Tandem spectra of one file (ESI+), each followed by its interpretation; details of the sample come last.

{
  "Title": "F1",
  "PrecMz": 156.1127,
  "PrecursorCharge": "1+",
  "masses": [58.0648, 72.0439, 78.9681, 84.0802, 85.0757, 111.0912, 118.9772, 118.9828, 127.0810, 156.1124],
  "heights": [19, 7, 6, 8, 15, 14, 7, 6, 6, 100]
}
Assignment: Composition C7H14N3O+; not identified further. Estimated probability 0.99. RT 183 s. CE 35.

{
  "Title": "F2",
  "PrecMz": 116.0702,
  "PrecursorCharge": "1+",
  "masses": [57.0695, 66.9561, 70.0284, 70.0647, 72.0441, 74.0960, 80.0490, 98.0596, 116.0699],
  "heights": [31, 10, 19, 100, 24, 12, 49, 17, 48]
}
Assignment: Composition C5H10NO2+; not identified further. Estimated probability 0.99. RT 184 s. CE 35.

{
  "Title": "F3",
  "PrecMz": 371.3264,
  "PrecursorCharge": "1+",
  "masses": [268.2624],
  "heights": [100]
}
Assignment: Composition C21H43N2O3+; not identified further. Estimated probability 1.00. RT 184 s. CE 35.

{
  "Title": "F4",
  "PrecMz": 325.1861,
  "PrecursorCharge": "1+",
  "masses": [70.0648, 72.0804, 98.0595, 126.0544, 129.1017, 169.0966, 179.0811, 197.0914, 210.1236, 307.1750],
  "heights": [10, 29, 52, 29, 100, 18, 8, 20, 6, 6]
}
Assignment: Likely formula C15H24N4O4 ([M+H]+, ion C15H25N4O4+). Estimated probability 0.93. RT 186 s. CE 35.
Candidates for C15H24N4O4 [M+H]+, with the chance of each: CC(NC(=O)C1CCCN1C=O)C(=O)NCC(=O)N1CCCC1 (in silico), p=16%; not listed, p=84%

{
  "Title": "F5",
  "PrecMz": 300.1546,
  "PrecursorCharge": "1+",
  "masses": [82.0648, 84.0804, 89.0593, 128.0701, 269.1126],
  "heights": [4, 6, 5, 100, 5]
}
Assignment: Likely formula C13H21N3O5 ([M+H]+, ion C13H22N3O5+). Estimated probability 1.00. RT 186 s. CE 35.

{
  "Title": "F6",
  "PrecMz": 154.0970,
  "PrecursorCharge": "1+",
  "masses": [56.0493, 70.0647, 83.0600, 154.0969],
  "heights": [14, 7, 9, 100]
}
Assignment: Composition C7H12N3O+; not identified further. Estimated probability 0.99. RT 186 s. CE 35.

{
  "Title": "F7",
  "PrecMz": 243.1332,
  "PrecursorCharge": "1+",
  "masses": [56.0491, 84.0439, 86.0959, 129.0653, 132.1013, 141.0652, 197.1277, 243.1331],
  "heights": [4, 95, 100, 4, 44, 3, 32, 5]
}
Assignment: Level 3: related to the [M+H]+ ion of Pyroglutamylvaline, CC(C)C(NC(=O)C1CCC(=O)N1)C(=O)O, with +CH2 (+14.0157 Da). Formula C11H18N2O4, [M+H]+. Suggests one more CH2 (methylated form or homolog). The scaffold is a hypothesis. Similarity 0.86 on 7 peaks. RT 187 s. CE 35.

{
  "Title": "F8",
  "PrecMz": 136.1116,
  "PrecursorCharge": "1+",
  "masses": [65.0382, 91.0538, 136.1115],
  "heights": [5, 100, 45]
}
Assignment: Composition C9H14N+; not identified further. Estimated probability 1.00. RT 187 s. CE 35.

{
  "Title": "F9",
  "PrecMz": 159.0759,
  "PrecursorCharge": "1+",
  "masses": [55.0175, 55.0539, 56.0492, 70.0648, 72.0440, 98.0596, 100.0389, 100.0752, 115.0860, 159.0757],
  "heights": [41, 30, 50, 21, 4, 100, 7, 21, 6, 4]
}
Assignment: Composition C6H11N2O3+; not identified further. Estimated probability 0.99. RT 188 s. CE 35.
Candidates for C6H10N2O3 [M+H]+, with the chance of each: (5-oxopyrrolidin-2-yl)methylcarbamic acid, O=C(O)NCC1CCC(=O)N1, p=8%; 3-(2-oxo-1,3-oxazolidin-5-yl)propanamide, NC(=O)CCC1CNC(=O)O1, p=5%; (6-oxopiperidin-3-yl)carbamic acid, O=C(O)NC1CCC(=O)NC1, p=3%; not listed, p=84%

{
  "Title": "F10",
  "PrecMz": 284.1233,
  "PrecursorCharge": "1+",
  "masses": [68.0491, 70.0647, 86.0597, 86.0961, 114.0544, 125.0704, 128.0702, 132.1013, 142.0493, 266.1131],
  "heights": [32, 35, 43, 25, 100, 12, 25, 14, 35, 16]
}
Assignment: Likely formula C12H17N3O5 ([M+H]+, ion C12H18N3O5+). Estimated probability 0.84. RT 189 s. CE 35.
Candidates for C12H17N3O5 [M+H]+, with the chance of each: O=CN1CC(O)CC1C(=O)NCC(=O)N1CCCC1=O (in silico), p=8%; O=C1NCC(=O)N2CC(O)CC2C(=O)N2CC(O)CC12 (in silico), p=3%; not listed, p=89%

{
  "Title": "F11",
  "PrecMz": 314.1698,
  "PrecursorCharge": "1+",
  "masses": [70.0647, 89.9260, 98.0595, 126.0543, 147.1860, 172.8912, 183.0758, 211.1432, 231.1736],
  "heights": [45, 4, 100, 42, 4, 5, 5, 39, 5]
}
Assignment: Likely formula C14H23N3O5 ([M+H]+, ion C14H24N3O5+). Estimated probability 0.98. RT 190 s. CE 35.
Candidates for C14H23N3O5 [M+H]+, with the chance of each: CC(C)CC(NC(=O)C1CCCN1C=O)C(=O)NCC(=O)O (in silico), p=8%; CCC(C)C(NC(=O)C1CCCN1C=O)C(=O)NCC(=O)O (in silico), p=8%; not listed, p=84%

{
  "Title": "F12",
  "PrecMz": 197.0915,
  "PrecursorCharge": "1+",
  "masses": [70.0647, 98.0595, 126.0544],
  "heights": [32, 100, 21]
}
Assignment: Composition C9H13N2O3+; not identified further. Estimated probability 0.99. RT 195 s. CE 35.
Candidates for C9H14N2O4 [M+H-H2O]+, with the chance of each: 2-[[2-(2-oxopyrrolidin-1-yl)acetyl]amino]propanoic acid, CC(NC(=O)CN1CCCC1=O)C(=O)O, p=23%; not listed, p=77%

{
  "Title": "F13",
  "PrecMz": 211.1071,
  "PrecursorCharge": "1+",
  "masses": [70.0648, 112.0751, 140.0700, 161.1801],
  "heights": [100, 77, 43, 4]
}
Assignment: Composition C10H15N2O3+; not identified further. Class: Carboxylic acids and derivatives. Estimated probability 0.99. RT 196 s. CE 35.
Candidates for C10H16N2O4 [M+H-H2O]+, with the chance of each: CC(=O)N1CCCC1C(=O)NC(C)C(=O)O (in silico), p=15%; not listed, p=85%

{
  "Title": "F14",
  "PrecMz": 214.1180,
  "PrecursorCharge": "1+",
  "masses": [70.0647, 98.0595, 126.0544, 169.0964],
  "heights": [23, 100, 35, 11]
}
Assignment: Likely formula C9H15N3O3 ([M+H]+, ion C9H16N3O3+). Estimated probability 0.91. RT 196 s. CE 35.
Candidates for C9H15N3O3 [M+H]+, with the chance of each: CC(NC(=O)C1CCCN1C=O)C(N)=O (in silico), p=13%; 2-[[2-(2-oxopyrrolidin-1-yl)acetyl]amino]propanamide, CC(NC(=O)CN1CCCC1=O)C(N)=O, p=8%; not listed, p=79%

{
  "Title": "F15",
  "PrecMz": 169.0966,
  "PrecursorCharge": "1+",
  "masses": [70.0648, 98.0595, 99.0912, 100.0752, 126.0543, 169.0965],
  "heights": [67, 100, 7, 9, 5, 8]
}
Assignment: Composition C8H13N2O2+; not identified further. Estimated probability 1.00. RT 196 s. CE 35.

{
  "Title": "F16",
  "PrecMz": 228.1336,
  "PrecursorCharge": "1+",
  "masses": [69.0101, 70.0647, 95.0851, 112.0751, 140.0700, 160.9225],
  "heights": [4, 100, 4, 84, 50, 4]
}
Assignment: Likely formula C10H17N3O3 ([M+H]+, ion C10H18N3O3+). Estimated probability 0.98. RT 198 s. CE 35.
Candidates for C10H17N3O3 [M+H]+, with the chance of each: CC(=O)N1CCCC1C(=O)NC(C)C(N)=O (in silico), p=16%; not listed, p=84%

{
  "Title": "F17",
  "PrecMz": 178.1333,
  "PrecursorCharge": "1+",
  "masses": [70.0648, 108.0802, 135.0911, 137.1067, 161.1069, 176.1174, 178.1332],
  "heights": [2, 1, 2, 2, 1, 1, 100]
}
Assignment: Composition C10H16N3+; not identified further. Estimated probability 1.00. RT 198 s. CE 35.

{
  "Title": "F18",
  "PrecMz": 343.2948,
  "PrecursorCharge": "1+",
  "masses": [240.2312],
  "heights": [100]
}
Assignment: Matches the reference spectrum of Lauramidopropyl betaine. Formula C19H39N2O3, ion [M]+, structure CCCCCCCCCCCC(=O)NCCC[N+](C)(C)CC(=O)O. Branching and double-bond position are not determined by this spectrum. RT 200 s. CE 35.

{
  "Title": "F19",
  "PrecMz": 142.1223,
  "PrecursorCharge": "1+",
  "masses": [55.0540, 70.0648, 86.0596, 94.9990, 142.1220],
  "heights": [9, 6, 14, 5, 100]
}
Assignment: Composition C8H16NO+; not identified further. Possibly formed in the source. Estimated probability 1.00. RT 202 s. CE 35.

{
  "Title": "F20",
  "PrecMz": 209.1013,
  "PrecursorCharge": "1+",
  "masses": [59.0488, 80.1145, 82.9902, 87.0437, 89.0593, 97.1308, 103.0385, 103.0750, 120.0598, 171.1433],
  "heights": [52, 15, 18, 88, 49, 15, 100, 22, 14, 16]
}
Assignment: Composition C8H17O6+; not identified further. Estimated probability 0.97. RT 203 s. CE 35.

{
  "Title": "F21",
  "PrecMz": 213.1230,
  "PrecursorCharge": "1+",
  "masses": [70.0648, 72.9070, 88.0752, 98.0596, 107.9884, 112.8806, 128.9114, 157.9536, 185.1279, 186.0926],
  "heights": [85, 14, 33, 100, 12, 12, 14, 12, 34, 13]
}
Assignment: Likely formula C10H16N2O3 ([M+H]+, ion C10H17N2O3+). Class: Carboxylic acids and derivatives. Estimated probability 0.94. RT 205 s. CE 35.
Candidates for C10H16N2O3 [M+H]+, with the chance of each: 2-(morpholine-4-carbonyl)pyrrolidine-1-carbaldehyde, O=CN1CCCC1C(=O)N1CCOCC1, p=31%; not listed, p=69%

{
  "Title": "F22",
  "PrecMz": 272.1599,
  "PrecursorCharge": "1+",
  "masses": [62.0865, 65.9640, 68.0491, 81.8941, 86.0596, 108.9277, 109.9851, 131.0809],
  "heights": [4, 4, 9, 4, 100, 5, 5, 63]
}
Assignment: Likely formula C12H21N3O4 ([M+H]+, ion C12H22N3O4+). Estimated probability 0.99. RT 206 s. CE 35.

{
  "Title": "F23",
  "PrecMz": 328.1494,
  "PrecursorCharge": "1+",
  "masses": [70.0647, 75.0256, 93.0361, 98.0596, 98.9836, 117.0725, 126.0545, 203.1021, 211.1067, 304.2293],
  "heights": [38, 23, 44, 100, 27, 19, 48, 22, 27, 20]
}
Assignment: Likely formula C14H21N3O6 ([M+H]+, ion C14H22N3O6+). Estimated probability 0.96. RT 208 s. CE 35.
Candidates for C14H21N3O6 [M+H]+, with the chance of each: CC(NC(=O)C1CC(O)CN1C(=O)C1CCCN1C=O)C(=O)O (in silico), p=22%; not listed, p=78%

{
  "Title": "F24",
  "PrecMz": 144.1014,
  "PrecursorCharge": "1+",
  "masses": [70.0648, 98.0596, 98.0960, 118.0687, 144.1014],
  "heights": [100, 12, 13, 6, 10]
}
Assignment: Composition C7H14NO2+; not identified further. Estimated probability 0.99. RT 208 s. CE 35.

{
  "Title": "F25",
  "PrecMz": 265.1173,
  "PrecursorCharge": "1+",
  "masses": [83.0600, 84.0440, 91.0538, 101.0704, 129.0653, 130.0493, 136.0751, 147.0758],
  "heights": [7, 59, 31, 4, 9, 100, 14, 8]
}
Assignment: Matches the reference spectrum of Phenylacetylglutamine. Formula C13H16N2O4, ion [M+H]+, structure C(CC(N=C(O)Cc1ccccc1)C(=O)O)C(=N)O. Stereochemistry is not determined. RT 209 s. CE 35.

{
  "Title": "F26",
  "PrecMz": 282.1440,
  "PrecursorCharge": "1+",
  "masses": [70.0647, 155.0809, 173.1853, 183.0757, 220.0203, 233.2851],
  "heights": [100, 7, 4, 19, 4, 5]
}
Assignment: Best ion formula, uncertain: C13H20N3O4+. Estimated probability 0.78. RT 210 s. CE 35.

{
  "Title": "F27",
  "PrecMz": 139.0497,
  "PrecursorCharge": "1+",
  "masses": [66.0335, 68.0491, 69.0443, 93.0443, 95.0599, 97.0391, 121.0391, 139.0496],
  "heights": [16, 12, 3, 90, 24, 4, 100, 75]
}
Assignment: [M+H]+, C6H6N2O2, O=C(O)C=Cc1cnc[nH]1, Urocanic acid [level 2]. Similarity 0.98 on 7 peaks. RT 211 s. CE 35.

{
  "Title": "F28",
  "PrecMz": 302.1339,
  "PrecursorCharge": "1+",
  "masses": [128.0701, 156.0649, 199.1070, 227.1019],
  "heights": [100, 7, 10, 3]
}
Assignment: Likely formula C12H19N3O6 ([M+H]+, ion C12H20N3O6+). Estimated probability 0.99. RT 211 s. CE 35.
Candidates for C12H19N3O6 [M+H]+, with the chance of each: COC(=O)N1CCCC1C(=O)NC(C)C(=O)NCC(=O)O (in silico), p=21%; not listed, p=79%

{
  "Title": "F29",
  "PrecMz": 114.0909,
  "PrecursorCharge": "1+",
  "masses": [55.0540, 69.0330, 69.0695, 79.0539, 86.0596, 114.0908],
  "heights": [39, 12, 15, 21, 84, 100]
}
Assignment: Likely formula C6H11NO ([M+H]+, ion C6H12NO+). Estimated probability 0.91. RT 212 s. CE 35.
Candidates for C6H11NO [M+H]+, with the chance of each: Caprolactam, OC1=NCCCCC1, p=39%; not listed, p=61%

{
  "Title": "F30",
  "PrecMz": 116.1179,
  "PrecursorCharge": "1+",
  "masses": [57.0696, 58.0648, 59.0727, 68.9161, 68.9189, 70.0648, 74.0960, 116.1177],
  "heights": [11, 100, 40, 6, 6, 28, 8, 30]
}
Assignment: Composition C5H14N3+; not identified further. Estimated probability 0.99. RT 214 s. CE 35.

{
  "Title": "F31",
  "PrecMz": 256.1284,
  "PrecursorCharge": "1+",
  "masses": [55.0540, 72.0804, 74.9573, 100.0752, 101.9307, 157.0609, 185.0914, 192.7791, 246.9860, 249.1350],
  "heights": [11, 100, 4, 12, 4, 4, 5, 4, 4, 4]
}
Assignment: Composition C11H18N3O4+; not identified further. Estimated probability 0.99. RT 214 s. CE 35.

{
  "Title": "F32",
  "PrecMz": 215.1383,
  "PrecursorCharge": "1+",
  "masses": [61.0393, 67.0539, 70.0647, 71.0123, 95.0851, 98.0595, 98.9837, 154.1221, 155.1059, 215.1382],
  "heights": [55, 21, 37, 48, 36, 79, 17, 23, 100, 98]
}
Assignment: Likely formula C10H18N2O3 ([M+H]+, ion C10H19N2O3+). Estimated probability 0.95. RT 214 s. CE 35.
Candidates for C10H18N2O3 [M+H]+, with the chance of each: Dethiobiotin, CC1NC(=O)NC1CCCCCC(=O)O, p=35%; COC(=O)CC1NC(=O)NC1CC(C)C, p=5%; CCCCCCC(=O)CC(=O)NC(N)=O (in silico), p=4%; not listed, p=56%

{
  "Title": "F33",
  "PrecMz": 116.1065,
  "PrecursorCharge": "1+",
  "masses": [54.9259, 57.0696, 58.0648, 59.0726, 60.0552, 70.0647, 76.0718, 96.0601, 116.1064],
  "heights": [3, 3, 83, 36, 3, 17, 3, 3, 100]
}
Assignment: Composition C6H14NO+; not identified further. Estimated probability 1.00. RT 215 s. CE 35.
Candidates for C6H14NO [M]+, with the chance of each: Acetonyltrimethylammonium, CC(=O)C[N+](C)(C)C, p=36%; 2-methoxyethenyl(trimethyl)azanium, COC=C[N+](C)(C)C, p=4%; trimethyl(prop-2-enoxy)azanium, C=CCO[N+](C)(C)C, p=3%; not listed, p=57%

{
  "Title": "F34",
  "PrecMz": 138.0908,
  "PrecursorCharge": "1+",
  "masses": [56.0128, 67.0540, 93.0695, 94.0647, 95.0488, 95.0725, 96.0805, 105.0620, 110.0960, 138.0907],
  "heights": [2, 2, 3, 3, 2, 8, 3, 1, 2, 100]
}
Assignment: Composition C8H12NO+; not identified further. Estimated probability 0.99. RT 216 s. CE 35.
Candidates for C8H11NO [M+H]+, with the chance of each: 2-(2,5-dimethylpyrrol-1-yl)acetaldehyde, Cc1ccc(C)n1CC=O, p=6%; 2-(4-aminophenyl)ethanol, Nc1ccc(CCO)cc1, p=4%; not listed, p=90%

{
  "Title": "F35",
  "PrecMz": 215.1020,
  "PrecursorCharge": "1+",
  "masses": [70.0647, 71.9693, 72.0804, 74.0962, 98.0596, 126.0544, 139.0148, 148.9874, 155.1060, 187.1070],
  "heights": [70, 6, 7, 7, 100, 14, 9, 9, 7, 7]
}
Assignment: Likely formula C9H14N2O4 ([M+H]+, ion C9H15N2O4+). Class: Carboxylic acids and derivatives. Estimated probability 0.96. RT 217 s. CE 35.
Candidates for C9H14N2O4 [M+H]+, with the chance of each: CC(NC(=O)C1CCCN1C=O)C(=O)O (in silico), p=19%; not listed, p=81%

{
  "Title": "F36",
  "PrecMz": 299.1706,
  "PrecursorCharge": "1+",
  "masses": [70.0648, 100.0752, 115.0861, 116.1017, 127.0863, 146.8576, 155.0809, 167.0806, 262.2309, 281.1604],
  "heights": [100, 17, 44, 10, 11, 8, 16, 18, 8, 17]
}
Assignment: Likely formula C13H22N4O4 ([M+H]+, ion C13H23N4O4+). Estimated probability 0.94. RT 219 s. CE 35.
Candidates for C13H22N4O4 [M+H]+, with the chance of each: CC(C)C(NC=O)C(=O)NCC(=O)N1CCCC1C(N)=O (in silico), p=13%; not listed, p=87%

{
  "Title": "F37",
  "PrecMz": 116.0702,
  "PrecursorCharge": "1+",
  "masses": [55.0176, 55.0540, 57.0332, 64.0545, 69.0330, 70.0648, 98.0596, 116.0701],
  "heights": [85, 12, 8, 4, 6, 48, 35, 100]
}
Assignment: Likely formula C5H9NO2 ([M+H]+, ion C5H10NO2+). Estimated probability 0.94. RT 221 s. CE 35.
Candidates for C5H9NO2 [M+H]+, with the chance of each: 5-hydroxypiperidin-2-one, O=C1CCC(O)CN1, p=7%; 5-(hydroxymethyl)pyrrolidin-2-one, O=C1CCC(CO)N1, p=5%; not listed, p=88%

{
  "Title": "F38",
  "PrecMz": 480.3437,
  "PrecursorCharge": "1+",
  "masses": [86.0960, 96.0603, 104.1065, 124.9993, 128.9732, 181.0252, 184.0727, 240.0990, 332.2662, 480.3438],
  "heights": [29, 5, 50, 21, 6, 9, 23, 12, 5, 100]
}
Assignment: Likely formula C24H50NO6P ([M+H]+, ion C24H51NO6P+). Class: Glycerophospholipids. Estimated probability 0.96. RT 222 s. CE 35.

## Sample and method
Sample origin: Homo sapiens
Mass spectrometer: Obitrap ID-X Tribrid
Material: tibial bone
Decomposition stage: Fresh
Time: 2-10 days (fresh, pre-placement)
Method: HILIC, positive ESI, metabolomics
Clinical group: deceased body donor
Study: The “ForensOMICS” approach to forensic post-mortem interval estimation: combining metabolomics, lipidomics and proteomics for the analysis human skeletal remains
